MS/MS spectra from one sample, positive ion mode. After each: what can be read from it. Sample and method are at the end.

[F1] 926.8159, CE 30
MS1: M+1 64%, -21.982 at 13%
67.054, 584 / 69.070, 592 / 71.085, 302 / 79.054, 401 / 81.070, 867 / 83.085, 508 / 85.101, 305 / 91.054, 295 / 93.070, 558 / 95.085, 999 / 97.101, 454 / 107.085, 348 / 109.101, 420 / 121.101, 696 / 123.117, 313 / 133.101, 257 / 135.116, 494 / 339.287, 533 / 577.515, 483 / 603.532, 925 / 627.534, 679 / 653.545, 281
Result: Composition C59H108NO6+; not identified further. Class: Glycerolipids. It comes off at 25.9 min.
Peak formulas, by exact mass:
m/z 67.054 C5H7+
m/z 69.070 C5H9+
m/z 71.085 C5H11+
m/z 79.054 C6H7+
m/z 81.070 C6H9+
m/z 83.085 C6H11+
m/z 85.101 C6H13+
m/z 91.054 C7H7+
m/z 93.070 C7H9+
m/z 95.085 C7H11+
m/z 97.101 C7H13+
m/z 107.085 C8H11+
m/z 109.101 C8H13+
m/z 121.101 C9H13+
m/z 123.117 C9H15+
m/z 133.101 C10H13+
m/z 135.116 C10H15+
m/z 603.532 C39H71O4+
m/z 627.534 C41H71O4+

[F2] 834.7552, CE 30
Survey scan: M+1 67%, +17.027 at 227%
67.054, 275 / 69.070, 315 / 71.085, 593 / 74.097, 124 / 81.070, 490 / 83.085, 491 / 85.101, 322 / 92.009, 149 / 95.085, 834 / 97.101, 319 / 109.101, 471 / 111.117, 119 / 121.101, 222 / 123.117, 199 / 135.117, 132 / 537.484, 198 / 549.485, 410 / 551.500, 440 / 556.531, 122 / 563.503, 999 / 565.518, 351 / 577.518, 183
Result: Ion C52H100NO6+, likely [M+NH4]+ of C52H96O6; structure open. Class: Glycerolipids. It comes off at 26.0 min.
Peak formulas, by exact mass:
m/z 67.054 C5H7+
m/z 69.070 C5H9+
m/z 71.085 C5H11+
m/z 81.070 C6H9+
m/z 83.085 C6H11+
m/z 85.101 C6H13+
m/z 95.085 C7H11+
m/z 97.101 C7H13+
m/z 109.101 C8H13+
m/z 111.117 C8H15+
m/z 121.101 C9H13+
m/z 123.117 C9H15+
m/z 135.117 C10H15+
m/z 549.485 C35H65O4+
m/z 551.500 C35H67O4+
m/z 563.503 C36H67O4+
m/z 565.518 C36H69O4+
m/z 577.518 C37H69O4+

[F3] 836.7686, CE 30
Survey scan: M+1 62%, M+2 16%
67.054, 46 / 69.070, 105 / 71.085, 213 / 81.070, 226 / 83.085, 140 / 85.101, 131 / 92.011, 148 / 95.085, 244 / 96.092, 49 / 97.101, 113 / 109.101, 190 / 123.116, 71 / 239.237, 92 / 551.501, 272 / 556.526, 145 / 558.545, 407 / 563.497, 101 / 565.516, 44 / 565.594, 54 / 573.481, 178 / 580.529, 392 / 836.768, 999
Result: Composition C52H102NO6+; not identified further. Class: Glycerolipids. It comes off at 26.1 min.
Peak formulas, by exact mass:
m/z 67.054 C5H7+
m/z 69.070 C5H9+
m/z 71.085 C5H11+
m/z 81.070 C6H9+
m/z 83.085 C6H11+
m/z 85.101 C6H13+
m/z 95.085 C7H11+
m/z 97.101 C7H13+
m/z 109.101 C8H13+
m/z 123.116 C9H15+
m/z 239.237 C16H31O+
m/z 551.501 C35H67O4+
m/z 556.526 C34H70NO4+
m/z 558.545 C34H72NO4+
m/z 565.516 C36H69O4+
m/z 580.529 C36H70NO4+
m/z 836.768 precursor

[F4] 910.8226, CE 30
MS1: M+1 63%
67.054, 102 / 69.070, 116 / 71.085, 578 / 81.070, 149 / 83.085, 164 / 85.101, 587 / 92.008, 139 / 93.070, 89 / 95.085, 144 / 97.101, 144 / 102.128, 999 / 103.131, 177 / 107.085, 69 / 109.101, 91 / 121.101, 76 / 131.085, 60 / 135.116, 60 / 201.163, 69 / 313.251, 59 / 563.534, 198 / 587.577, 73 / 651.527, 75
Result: Composition C59H108NO5+; not identified further. Class: Glycerolipids. It comes off at 26.4 min.
Peak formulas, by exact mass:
m/z 67.054 C5H7+
m/z 69.070 C5H9+
m/z 71.085 C5H11+
m/z 81.070 C6H9+
m/z 83.085 C6H11+
m/z 85.101 C6H13+
m/z 93.070 C7H9+
m/z 95.085 C7H11+
m/z 97.101 C7H13+
m/z 107.085 C8H11+
m/z 109.101 C8H13+
m/z 121.101 C9H13+
m/z 131.085 C10H11+
m/z 135.116 C10H15+
m/z 201.163 C15H21+
m/z 313.251 C22H33O+

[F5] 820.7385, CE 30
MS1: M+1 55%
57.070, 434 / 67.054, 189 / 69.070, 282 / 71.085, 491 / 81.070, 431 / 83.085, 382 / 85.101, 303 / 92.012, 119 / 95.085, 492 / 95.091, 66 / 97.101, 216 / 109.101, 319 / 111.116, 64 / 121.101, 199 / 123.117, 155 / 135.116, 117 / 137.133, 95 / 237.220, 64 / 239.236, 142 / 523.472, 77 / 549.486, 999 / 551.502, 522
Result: Ion formula probably C51H98NO6+. It comes off at 26.5 min.
Peak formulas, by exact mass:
m/z 57.070 C4H9+
m/z 67.054 C5H7+
m/z 69.070 C5H9+
m/z 71.085 C5H11+
m/z 81.070 C6H9+
m/z 83.085 C6H11+
m/z 85.101 C6H13+
m/z 95.085 C7H11+
m/z 97.101 C7H13+
m/z 109.101 C8H13+
m/z 111.116 C8H15+
m/z 121.101 C9H13+
m/z 123.117 C9H15+
m/z 135.116 C10H15+
m/z 137.133 C10H17+
m/z 237.220 C16H29O+
m/z 239.236 C16H31O+
m/z 523.472 C33H63O4+
m/z 549.486 C35H65O4+
m/z 551.502 C35H67O4+

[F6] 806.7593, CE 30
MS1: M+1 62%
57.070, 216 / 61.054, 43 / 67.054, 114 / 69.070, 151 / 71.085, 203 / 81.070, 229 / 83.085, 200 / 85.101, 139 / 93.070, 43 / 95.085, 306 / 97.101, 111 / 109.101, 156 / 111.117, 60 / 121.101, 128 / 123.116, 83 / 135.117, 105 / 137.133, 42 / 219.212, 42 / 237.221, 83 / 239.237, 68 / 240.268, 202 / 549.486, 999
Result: Composition C51H100NO5+; not identified further. Class: Glycerolipids. It comes off at 26.5 min.
Peak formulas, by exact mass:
m/z 57.070 C4H9+
m/z 67.054 C5H7+
m/z 69.070 C5H9+
m/z 71.085 C5H11+
m/z 81.070 C6H9+
m/z 83.085 C6H11+
m/z 85.101 C6H13+
m/z 93.070 C7H9+
m/z 95.085 C7H11+
m/z 97.101 C7H13+
m/z 109.101 C8H13+
m/z 111.117 C8H15+
m/z 121.101 C9H13+
m/z 123.116 C9H15+
m/z 135.117 C10H15+
m/z 137.133 C10H17+
m/z 237.221 C16H29O+
m/z 239.237 C16H31O+
m/z 240.268 C16H34N+
m/z 549.486 C35H65O4+

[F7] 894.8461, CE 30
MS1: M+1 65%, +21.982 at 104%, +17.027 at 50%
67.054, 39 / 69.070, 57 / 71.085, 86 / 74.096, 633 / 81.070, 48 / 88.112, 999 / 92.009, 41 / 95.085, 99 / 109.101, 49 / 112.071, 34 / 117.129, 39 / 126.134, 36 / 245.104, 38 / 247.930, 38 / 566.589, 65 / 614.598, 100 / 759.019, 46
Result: Composition C56H112NO6+; not identified further. Class: Glycerolipids. It comes off at 26.5 min.
Peak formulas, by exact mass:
m/z 69.070 C5H9+
m/z 71.085 C5H11+
m/z 81.070 C6H9+
m/z 95.085 C7H11+
m/z 109.101 C8H13+

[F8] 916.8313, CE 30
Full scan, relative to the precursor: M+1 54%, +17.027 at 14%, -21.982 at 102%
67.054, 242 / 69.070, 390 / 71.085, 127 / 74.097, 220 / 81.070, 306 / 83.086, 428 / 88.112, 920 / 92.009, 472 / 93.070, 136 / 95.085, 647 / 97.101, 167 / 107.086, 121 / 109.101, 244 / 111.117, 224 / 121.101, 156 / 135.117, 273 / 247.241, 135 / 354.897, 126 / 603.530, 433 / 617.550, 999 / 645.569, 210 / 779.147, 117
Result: Composition C58H110NO6+; not identified further. It comes off at 26.5 min.
Peak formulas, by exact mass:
m/z 67.054 C5H7+
m/z 69.070 C5H9+
m/z 71.085 C5H11+
m/z 81.070 C6H9+
m/z 83.086 C6H11+
m/z 93.070 C7H9+
m/z 95.085 C7H11+
m/z 97.101 C7H13+
m/z 107.086 C8H11+
m/z 109.101 C8H13+
m/z 111.117 C8H15+
m/z 121.101 C9H13+
m/z 135.117 C10H15+
m/z 247.241 C18H31+
m/z 617.550 C40H73O4+
m/z 645.569 C41H75NO4+•

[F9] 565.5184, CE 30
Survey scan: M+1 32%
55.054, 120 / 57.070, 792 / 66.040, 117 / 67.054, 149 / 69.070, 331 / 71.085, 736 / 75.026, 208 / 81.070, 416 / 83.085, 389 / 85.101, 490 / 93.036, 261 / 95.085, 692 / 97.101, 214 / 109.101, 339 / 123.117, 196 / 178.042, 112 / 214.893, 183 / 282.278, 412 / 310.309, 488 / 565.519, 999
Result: Ion formula probably C36H69O4+. It comes off at 26.5 min.
Peak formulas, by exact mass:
m/z 55.054 C4H7+
m/z 57.070 C4H9+
m/z 67.054 C5H7+
m/z 69.070 C5H9+
m/z 71.085 C5H11+
m/z 81.070 C6H9+
m/z 83.085 C6H11+
m/z 85.101 C6H13+
m/z 95.085 C7H11+
m/z 97.101 C7H13+
m/z 109.101 C8H13+
m/z 123.117 C9H15+
m/z 565.519 precursor

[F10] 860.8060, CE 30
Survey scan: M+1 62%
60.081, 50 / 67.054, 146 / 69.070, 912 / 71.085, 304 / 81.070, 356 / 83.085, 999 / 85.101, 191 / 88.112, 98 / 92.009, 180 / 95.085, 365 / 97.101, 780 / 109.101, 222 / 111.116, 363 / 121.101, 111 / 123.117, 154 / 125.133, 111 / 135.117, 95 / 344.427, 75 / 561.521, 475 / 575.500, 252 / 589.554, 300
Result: Ion C55H106NO5+, likely [M+NH4]+ of C55H102O5; structure open. Class: Glycerolipids. It comes off at 26.5 min.
Peak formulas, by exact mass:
m/z 67.054 C5H7+
m/z 69.070 C5H9+
m/z 71.085 C5H11+
m/z 81.070 C6H9+
m/z 83.085 C6H11+
m/z 85.101 C6H13+
m/z 95.085 C7H11+
m/z 97.101 C7H13+
m/z 109.101 C8H13+
m/z 111.116 C8H15+
m/z 121.101 C9H13+
m/z 123.117 C9H15+
m/z 125.133 C9H17+
m/z 135.117 C10H15+
m/z 561.521 C37H69O3+
m/z 575.500 C37H67O4+
m/z 589.554 C39H73O3+

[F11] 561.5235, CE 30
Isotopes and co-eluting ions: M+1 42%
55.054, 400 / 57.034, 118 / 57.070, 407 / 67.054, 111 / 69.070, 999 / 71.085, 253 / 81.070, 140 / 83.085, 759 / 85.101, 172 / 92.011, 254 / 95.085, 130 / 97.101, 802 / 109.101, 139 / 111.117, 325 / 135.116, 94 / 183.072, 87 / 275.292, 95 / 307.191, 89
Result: Ion formula probably C37H69O3+. This ion alone may not settle the call. It comes off at 26.5 min.
Peak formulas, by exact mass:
m/z 55.054 C4H7+
m/z 57.034 C3H5O+
m/z 57.070 C4H9+
m/z 67.054 C5H7+
m/z 69.070 C5H9+
m/z 71.085 C5H11+
m/z 81.070 C6H9+
m/z 83.085 C6H11+
m/z 85.101 C6H13+
m/z 95.085 C7H11+
m/z 97.101 C7H13+
m/z 109.101 C8H13+
m/z 111.117 C8H15+
m/z 135.116 C10H15+

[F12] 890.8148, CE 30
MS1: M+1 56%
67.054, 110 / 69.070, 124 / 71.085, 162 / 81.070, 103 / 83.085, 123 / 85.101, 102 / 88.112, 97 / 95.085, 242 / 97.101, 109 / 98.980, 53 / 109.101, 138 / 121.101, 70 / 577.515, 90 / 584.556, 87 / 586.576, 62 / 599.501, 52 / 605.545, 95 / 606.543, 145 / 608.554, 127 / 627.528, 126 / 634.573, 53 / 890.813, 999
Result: Composition C56H108NO6+; not identified further. Class: Glycerolipids. It comes off at 26.8 min.
Peak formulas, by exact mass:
m/z 67.054 C5H7+
m/z 69.070 C5H9+
m/z 71.085 C5H11+
m/z 81.070 C6H9+
m/z 83.085 C6H11+
m/z 85.101 C6H13+
m/z 95.085 C7H11+
m/z 97.101 C7H13+
m/z 109.101 C8H13+
m/z 121.101 C9H13+
m/z 586.576 C36H76NO4+
m/z 606.543 C38H72NO4+
m/z 890.813 precursor

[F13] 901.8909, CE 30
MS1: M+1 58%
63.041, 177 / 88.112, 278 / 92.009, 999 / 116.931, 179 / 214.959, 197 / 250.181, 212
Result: Unassigned. It comes off at 26.9 min.

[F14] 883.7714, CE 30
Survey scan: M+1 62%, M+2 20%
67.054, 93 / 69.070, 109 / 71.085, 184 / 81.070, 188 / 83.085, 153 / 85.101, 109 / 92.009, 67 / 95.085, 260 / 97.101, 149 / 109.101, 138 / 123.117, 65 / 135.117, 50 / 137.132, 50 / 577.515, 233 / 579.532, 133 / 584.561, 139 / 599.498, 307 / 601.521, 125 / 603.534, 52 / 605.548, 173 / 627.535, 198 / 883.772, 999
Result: Ion C55H104NaO6+, likely [M+Na]+ of C55H104O6; structure open. Class: Glycerolipids. It comes off at 27.0 min.
Peak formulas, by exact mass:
m/z 67.054 C5H7+
m/z 69.070 C5H9+
m/z 71.085 C5H11+
m/z 81.070 C6H9+
m/z 83.085 C6H11+
m/z 85.101 C6H13+
m/z 95.085 C7H11+
m/z 97.101 C7H13+
m/z 109.101 C8H13+
m/z 123.117 C9H15+
m/z 135.117 C10H15+
m/z 137.132 C10H17+
m/z 577.515 C35H70NaO4+
m/z 599.498 C37H68NaO4+
m/z 603.534 C39H71O4+
m/z 883.772 precursor

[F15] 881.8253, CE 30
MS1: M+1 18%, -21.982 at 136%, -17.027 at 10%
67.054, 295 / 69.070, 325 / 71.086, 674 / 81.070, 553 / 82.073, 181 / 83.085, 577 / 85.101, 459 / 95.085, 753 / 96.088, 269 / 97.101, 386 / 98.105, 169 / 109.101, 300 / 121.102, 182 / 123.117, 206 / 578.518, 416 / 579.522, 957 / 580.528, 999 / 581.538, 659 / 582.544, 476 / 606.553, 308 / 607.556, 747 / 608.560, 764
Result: Composition C54H109N2O6+; not identified further. This ion alone may not settle the call. It comes off at 27.0 min.
Peak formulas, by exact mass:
m/z 67.054 C5H7+
m/z 69.070 C5H9+
m/z 71.086 C5H11+
m/z 81.070 C6H9+
m/z 83.085 C6H11+
m/z 85.101 C6H13+
m/z 95.085 C7H11+
m/z 97.101 C7H13+
m/z 109.101 C8H13+
m/z 121.102 C9H13+
m/z 123.117 C9H15+
m/z 580.528 C36H70NO4+
m/z 582.544 C36H72NO4+
m/z 608.560 C38H74NO4+

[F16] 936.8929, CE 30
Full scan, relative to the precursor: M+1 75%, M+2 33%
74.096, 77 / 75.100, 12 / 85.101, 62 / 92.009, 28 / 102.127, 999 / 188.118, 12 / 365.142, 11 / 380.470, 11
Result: Composition C59H118NO6+; not identified further. Class: Glycerolipids. It comes off at 27.1 min.
Peak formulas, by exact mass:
m/z 85.101 C6H13+

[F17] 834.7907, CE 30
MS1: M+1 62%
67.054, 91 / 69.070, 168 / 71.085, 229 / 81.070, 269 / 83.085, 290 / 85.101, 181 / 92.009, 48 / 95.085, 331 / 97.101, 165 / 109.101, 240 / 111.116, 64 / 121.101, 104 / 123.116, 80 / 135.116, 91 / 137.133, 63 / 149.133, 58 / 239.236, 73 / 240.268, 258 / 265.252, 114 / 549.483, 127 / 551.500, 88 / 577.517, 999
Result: Composition C53H104NO5+; not identified further. Class: Glycerolipids. It comes off at 27.2 min.
Peak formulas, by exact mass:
m/z 67.054 C5H7+
m/z 69.070 C5H9+
m/z 71.085 C5H11+
m/z 81.070 C6H9+
m/z 83.085 C6H11+
m/z 85.101 C6H13+
m/z 95.085 C7H11+
m/z 97.101 C7H13+
m/z 109.101 C8H13+
m/z 111.116 C8H15+
m/z 121.101 C9H13+
m/z 123.116 C9H15+
m/z 135.116 C10H15+
m/z 137.133 C10H17+
m/z 149.133 C11H17+
m/z 239.236 C16H31O+
m/z 240.268 C16H34N+
m/z 265.252 C18H33O+
m/z 551.500 C35H67O4+
m/z 577.517 C37H69O4+

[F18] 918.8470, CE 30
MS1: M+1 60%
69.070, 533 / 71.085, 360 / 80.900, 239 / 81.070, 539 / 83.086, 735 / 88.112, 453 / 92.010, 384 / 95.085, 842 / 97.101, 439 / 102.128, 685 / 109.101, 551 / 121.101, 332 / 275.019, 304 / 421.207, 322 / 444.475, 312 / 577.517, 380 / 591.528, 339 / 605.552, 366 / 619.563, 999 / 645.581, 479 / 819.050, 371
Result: Composition C58H112NO6+; not identified further. Class: Glycerolipids. It comes off at 27.3 min.
Peak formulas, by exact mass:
m/z 69.070 C5H9+
m/z 71.085 C5H11+
m/z 81.070 C6H9+
m/z 83.086 C6H11+
m/z 95.085 C7H11+
m/z 97.101 C7H13+
m/z 109.101 C8H13+
m/z 121.101 C9H13+
m/z 577.517 C37H69O4+
m/z 619.563 C40H75O4+
m/z 645.581 C42H77O4+

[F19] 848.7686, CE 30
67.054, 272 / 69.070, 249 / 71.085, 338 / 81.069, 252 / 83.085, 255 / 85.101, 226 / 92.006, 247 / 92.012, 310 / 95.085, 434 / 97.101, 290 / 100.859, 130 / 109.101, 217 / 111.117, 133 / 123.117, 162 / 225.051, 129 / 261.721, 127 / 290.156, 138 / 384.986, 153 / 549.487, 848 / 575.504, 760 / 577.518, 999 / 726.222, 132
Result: Ion C53H102NO6+, likely [M+NH4]+ of C53H98O6; structure open. Class: Glycerolipids. It comes off at 27.3 min.
Peak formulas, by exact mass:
m/z 67.054 C5H7+
m/z 69.070 C5H9+
m/z 71.085 C5H11+
m/z 81.069 C6H9+
m/z 83.085 C6H11+
m/z 85.101 C6H13+
m/z 95.085 C7H11+
m/z 97.101 C7H13+
m/z 109.101 C8H13+
m/z 111.117 C8H15+
m/z 123.117 C9H15+
m/z 549.487 C35H65O4+
m/z 577.518 C37H69O4+

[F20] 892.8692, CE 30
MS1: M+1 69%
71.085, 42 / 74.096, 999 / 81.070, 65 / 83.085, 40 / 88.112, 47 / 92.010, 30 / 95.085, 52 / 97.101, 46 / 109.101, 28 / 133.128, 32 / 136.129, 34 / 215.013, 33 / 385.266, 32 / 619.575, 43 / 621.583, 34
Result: Composition C57H114NO5+; not identified further. Class: Glycerolipids. It comes off at 27.5 min.
Peak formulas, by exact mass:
m/z 71.085 C5H11+
m/z 81.070 C6H9+
m/z 83.085 C6H11+
m/z 95.085 C7H11+
m/z 97.101 C7H13+

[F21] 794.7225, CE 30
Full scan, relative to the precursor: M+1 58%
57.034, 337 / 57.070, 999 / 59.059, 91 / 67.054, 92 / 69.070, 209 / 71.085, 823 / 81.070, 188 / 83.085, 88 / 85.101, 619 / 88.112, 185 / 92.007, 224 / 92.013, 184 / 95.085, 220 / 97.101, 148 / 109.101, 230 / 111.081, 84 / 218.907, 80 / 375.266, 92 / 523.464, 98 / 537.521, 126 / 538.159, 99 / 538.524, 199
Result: Ion formula probably C49H96NO6+. It comes off at 27.7 min.
Peak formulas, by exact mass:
m/z 57.034 C3H5O+
m/z 57.070 C4H9+
m/z 67.054 C5H7+
m/z 69.070 C5H9+
m/z 71.085 C5H11+
m/z 81.070 C6H9+
m/z 83.085 C6H11+
m/z 85.101 C6H13+
m/z 95.085 C7H11+
m/z 97.101 C7H13+
m/z 109.101 C8H13+
m/z 111.081 C7H11O+
m/z 537.521 C35H69O3+

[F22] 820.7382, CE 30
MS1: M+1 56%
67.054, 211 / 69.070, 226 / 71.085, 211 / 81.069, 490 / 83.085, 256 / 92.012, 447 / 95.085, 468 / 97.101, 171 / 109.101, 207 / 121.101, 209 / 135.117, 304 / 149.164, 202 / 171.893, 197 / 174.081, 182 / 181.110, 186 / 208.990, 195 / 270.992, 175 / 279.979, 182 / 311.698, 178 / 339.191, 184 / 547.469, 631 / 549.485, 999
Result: Composition C51H98NO6+; not identified further. Class: Glycerolipids. It comes off at 29.0 min.
Peak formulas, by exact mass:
m/z 67.054 C5H7+
m/z 69.070 C5H9+
m/z 71.085 C5H11+
m/z 81.069 C6H9+
m/z 83.085 C6H11+
m/z 95.085 C7H11+
m/z 97.101 C7H13+
m/z 109.101 C8H13+
m/z 121.101 C9H13+
m/z 135.117 C10H15+
m/z 547.469 C35H63O4+
m/z 549.485 C35H65O4+

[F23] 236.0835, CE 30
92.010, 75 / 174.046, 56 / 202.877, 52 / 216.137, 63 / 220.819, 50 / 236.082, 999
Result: Unknown. It comes off at 29.4 min.

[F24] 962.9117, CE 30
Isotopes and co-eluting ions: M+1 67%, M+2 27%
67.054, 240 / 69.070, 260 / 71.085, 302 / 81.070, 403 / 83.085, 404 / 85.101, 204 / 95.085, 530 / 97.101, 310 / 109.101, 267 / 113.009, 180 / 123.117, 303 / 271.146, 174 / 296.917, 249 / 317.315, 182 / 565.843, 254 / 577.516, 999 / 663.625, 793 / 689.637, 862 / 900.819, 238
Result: Ion formula probably C61H120NO6+. It comes off at 29.5 min.
Peak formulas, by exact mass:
m/z 67.054 C5H7+
m/z 69.070 C5H9+
m/z 71.085 C5H11+
m/z 81.070 C6H9+
m/z 83.085 C6H11+
m/z 85.101 C6H13+
m/z 95.085 C7H11+
m/z 97.101 C7H13+
m/z 109.101 C8H13+
m/z 123.117 C9H15+
m/z 577.516 C37H69O4+
m/z 663.625 C43H83O4+

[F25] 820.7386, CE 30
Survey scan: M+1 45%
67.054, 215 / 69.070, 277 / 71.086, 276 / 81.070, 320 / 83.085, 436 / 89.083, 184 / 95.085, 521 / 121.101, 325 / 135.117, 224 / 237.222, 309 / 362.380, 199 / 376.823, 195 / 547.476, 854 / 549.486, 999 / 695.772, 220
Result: Ion C51H98NO6+, likely [M+NH4]+ of C51H94O6; structure open. Class: Glycerolipids. It comes off at 30.8 min.
Peak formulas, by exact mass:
m/z 67.054 C5H7+
m/z 69.070 C5H9+
m/z 71.086 C5H11+
m/z 81.070 C6H9+
m/z 83.085 C6H11+
m/z 95.085 C7H11+
m/z 121.101 C9H13+
m/z 135.117 C10H15+
m/z 237.222 C16H29O+
m/z 549.486 C35H65O4+

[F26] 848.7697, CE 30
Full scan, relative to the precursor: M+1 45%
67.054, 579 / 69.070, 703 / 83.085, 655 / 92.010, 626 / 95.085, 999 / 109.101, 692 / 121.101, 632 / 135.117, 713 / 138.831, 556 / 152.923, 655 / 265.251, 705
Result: Ion C53H102NO6+, likely [M+NH4]+ of C53H98O6; structure open. Class: Glycerolipids. It comes off at 31.0 min.
Peak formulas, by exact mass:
m/z 67.054 C5H7+
m/z 69.070 C5H9+
m/z 83.085 C6H11+
m/z 95.085 C7H11+
m/z 109.101 C8H13+
m/z 121.101 C9H13+
m/z 135.117 C10H15+
m/z 265.251 C18H33O+

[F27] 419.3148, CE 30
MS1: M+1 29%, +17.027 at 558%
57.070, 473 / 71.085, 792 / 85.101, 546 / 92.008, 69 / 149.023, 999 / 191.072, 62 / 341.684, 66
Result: Composition C26H43O4+; not identified further. Class: Benzene and substituted derivatives. It comes off at 31.7 min.
Peak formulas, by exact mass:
m/z 57.070 C4H9+
m/z 71.085 C5H11+
m/z 85.101 C6H13+
m/z 149.023 C8H5O3+

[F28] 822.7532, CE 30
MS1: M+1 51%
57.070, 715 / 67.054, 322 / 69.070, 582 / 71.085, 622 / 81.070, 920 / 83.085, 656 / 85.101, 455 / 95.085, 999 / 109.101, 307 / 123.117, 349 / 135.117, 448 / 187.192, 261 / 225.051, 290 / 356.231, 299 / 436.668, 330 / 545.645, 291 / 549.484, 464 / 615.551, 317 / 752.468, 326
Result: Composition C51H100NO6+; not identified further. Class: Glycerolipids. It comes off at 31.8 min.
Peak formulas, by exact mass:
m/z 57.070 C4H9+
m/z 67.054 C5H7+
m/z 69.070 C5H9+
m/z 71.085 C5H11+
m/z 81.070 C6H9+
m/z 83.085 C6H11+
m/z 85.101 C6H13+
m/z 95.085 C7H11+
m/z 109.101 C8H13+
m/z 123.117 C9H15+
m/z 135.117 C10H15+

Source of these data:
Sample origin: Mus musculus
Mass spectrometer: Thermo Q Exactive Orbitrap
Sample: genotype: Bckdha knockout; material: differentiated adipocytes (cultured cells); dose: 100 uM; strain: 3T3-L1; time: 96 h; treatment: iso-FA 16:0[D7] tracer; cobalamin: 500 nM
Project: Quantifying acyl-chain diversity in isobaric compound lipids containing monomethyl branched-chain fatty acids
